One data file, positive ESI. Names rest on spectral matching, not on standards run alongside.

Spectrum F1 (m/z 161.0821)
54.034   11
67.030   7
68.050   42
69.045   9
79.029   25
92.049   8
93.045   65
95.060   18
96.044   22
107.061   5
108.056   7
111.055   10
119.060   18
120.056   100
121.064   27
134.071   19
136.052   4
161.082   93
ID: The ion is C8H9N4+. Estimated probability 1.00. RT 0.0 min.
Peak assignments: 54.034 C3H4N+ | 67.030 C3H3N2+ (loss of C5H6N2) | 68.050 C4H6N+ (loss of C4H3N3) | 69.045 C3H5N2+ (loss of C5H4N2) | 79.029 C4H3N2+ (loss of C4H6N2) | 92.049 C6H6N+ (loss of C2H3N3) | 93.045 C5H5N2+ (loss of C3H4N2) | 95.060 C5H7N2+ (loss of C3H2N2) | 107.061 C6H7N2+ (loss of C2H2N2) | 108.056 C5H6N3+ (loss of C3H3N) | 119.060 C7H7N2+ (loss of CH2N2) | 120.056 C6H6N3+ (loss of C2H3N) | 121.064 C6H7N3+• | 134.071 C7H8N3+ (loss of HCN) | 161.082 C8H9N4+ (precursor)

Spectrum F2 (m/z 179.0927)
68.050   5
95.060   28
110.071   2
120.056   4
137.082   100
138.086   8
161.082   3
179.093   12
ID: The ion is C8H11N4O+. Estimated probability 1.00. RT 0.0 min.
Peak assignments: 68.050 C4H6N+ | 95.060 C5H7N2+ (loss of C3H4N2O) | 137.082 C6H9N4+ (loss of C2H2O) | 179.093 C8H11N4O+ (precursor)

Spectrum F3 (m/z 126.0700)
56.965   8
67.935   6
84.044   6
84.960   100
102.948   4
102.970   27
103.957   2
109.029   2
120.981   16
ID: No confident match or formula. RT 0.1 min.

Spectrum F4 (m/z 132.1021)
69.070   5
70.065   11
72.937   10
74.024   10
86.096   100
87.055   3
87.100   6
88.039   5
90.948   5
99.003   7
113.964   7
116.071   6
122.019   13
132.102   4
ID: The ion is C6H14NO2+. Class: Carboxylic acids and derivatives. Possibly formed in the source. Estimated probability 1.00. RT 0.3 min.
Peak assignments: 69.070 C5H9+ (loss of CH5NO2) | 70.065 C4H8N+ (loss of C2H6O2) | 74.024 C2H4NO2+ (loss of C4H10) | 86.096 C5H12N+ (loss of CH2O2) | 88.039 C3H6NO2+ (loss of C3H8) | 116.071 C5H10NO2+ (loss of CH4) | 132.102 C6H14NO2+ (precursor)

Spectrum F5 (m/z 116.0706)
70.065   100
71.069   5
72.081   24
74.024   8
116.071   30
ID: The ion is C5H10NO2+. Class: Carboxylic acids and derivatives. Possibly formed in the source. Estimated probability 1.00. RT 0.3 min.
Peak assignments: 70.065 C4H8N+ (loss of CH2O2) | 72.081 C4H10N+ (loss of CO2) | 74.024 C2H4NO2+ (loss of C3H6) | 116.071 C5H10NO2+ (precursor)

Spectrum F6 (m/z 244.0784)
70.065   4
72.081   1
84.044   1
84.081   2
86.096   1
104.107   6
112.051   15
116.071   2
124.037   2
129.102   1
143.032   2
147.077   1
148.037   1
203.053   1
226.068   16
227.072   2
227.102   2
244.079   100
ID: Likely formula C8H15NO6 ([M+Na]+, ion C8H15NNaO6+). Class: Organooxygen compounds. Estimated probability 1.00. RT 0.3 min.
Peak assignments: 70.065 C4H8N+ | 72.081 C4H10N+ | 84.044 C4H6NO+ | 84.081 C5H10N+ | 86.096 C5H12N+ | 104.107 C5H14NO+ | 116.071 C5H10NO2+ | 124.037 C4H7NNaO2+ | 143.032 C4H8NaO4+ | 203.053 C6H12NaO6+ (loss of C2H3N) | 226.068 C8H13NNaO5+ (loss of H2O) | 244.079 C8H15NNaO6+ (precursor)
Possible structures for C8H15NO6 [M+Na]+ (probability): 0.09 C=C(O)NC1C(O)OC(CO)C(O)C1O | 0.04 N-Acetyl-D-Mannosamine, CC(=O)NC(C=O)C(O)C(O)C(O)CO | 0.87 other

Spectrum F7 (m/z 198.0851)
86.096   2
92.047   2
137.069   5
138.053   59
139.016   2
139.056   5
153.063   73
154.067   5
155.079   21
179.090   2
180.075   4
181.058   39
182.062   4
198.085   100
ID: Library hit: Citrulline; C6H13N3O3; [M+Na]+; NC(=O)NCCCC(N)C(=O)O. (Carboxylic acids and derivatives). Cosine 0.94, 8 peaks. RT 0.3 min.
Peak assignments: 92.047 C4H7NNa+ | 137.069 C5H10N2NaO+ (loss of CH3NO2) | 138.053 C5H9NNaO2+ (loss of CH4N2O) | 153.063 C5H10N2NaO2+ (loss of CH3NO) | 155.079 C5H12N2NaO2+ (loss of HNCO) | 180.075 C6H11N3NaO2+ (loss of H2O) | 181.058 C6H10N2NaO3+ (loss of NH3) | 198.085 C6H13N3NaO3+ (precursor)

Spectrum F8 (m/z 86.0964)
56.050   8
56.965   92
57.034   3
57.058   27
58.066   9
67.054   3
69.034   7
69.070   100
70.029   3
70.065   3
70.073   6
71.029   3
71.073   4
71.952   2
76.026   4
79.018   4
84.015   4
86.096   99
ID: The ion is C5H12N+. Possibly formed in the source. Estimated probability 1.00. RT 0.3 min.
Peak assignments: 56.050 C3H6N+ (loss of C2H6) | 58.066 C3H8N+ (loss of C2H4) | 69.070 C5H9+ (loss of NH3) | 86.096 C5H12N+ (precursor)

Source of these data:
Organism: Mus musculus
Acquired on: Q Exactive
This injection: method: RPLC positive mode Q Exactive; time: age 15.5 weeks; material: feces; health: obstructive sleep apnea model; genotype: Ldlr knockout; treatment: intermittent hypoxia and hypercapnia; medium: high-fat diet
Dataset: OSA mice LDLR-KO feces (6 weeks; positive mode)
